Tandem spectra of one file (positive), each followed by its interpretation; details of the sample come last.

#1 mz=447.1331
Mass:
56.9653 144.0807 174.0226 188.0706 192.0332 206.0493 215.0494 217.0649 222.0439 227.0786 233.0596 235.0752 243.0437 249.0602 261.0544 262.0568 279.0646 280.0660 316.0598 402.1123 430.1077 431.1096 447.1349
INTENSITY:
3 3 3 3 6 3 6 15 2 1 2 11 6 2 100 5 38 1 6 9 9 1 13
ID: C20H23N4O6S+ fits the precursor and fragments; [M+H]+ of C20H22N4O6S. Structure not assigned. Elutes at 51 s.
Fragment ions: 192.0332: C6H10NO4S+; 402.1123: C19H20N3O5S+; 430.1077: C20H20N3O6S+; 447.1349: C20H23N4O6S+ (precursor)

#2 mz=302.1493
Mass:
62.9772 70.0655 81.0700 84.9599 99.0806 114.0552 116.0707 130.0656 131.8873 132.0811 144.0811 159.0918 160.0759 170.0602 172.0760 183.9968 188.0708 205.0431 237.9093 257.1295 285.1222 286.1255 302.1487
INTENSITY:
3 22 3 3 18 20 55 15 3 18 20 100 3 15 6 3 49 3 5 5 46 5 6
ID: [M+H]+ of C16H19N3O3: trp-pro, NC(Cc1c[nH]c2ccccc12)C(=O)N1CCCC1C(=O)O, or an isomer much like it. Likely class: Carboxylic acids and derivatives. Confidence 0.91. Elutes at 151 s.
Ranked candidates for C16H19N3O3 [M+H]+: trp-pro, NC(Cc1c[nH]c2ccccc12)C(=O)N1CCCC1C(=O)O 91%; none of these 9%
Fragment ions: 70.0655: C4H8N+; 99.0806: C6H11O+; 114.0552: C5H8NO2+; 116.0707: C5H10NO2+; 130.0656: C9H8N+; 132.0811: C9H10N+; 144.0811: C10H10N+; 159.0918: C10H11N2+; 170.0602: C11H8NO+; 172.0760: C11H10NO+; 188.0708: C11H10NO2+; 257.1295: C15H17N2O2+; 302.1487: C16H20N3O3+ (precursor)

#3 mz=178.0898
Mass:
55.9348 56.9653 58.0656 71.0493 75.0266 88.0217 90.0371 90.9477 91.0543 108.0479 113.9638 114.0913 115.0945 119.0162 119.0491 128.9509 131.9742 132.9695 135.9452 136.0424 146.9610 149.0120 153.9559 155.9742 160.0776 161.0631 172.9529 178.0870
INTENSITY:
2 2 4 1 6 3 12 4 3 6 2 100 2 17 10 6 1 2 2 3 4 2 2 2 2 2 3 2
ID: Tentative composition C7H16NO2S+. Confidence 0.69. Elutes at 34 s.
Fragment ions: 58.0656: C3H8N+; 75.0266: C3H7S+; 90.0371: C3H8NS+; 108.0479: C3H10NOS+; 114.0913: C6H12NO+; 119.0162: C4H7O2S+
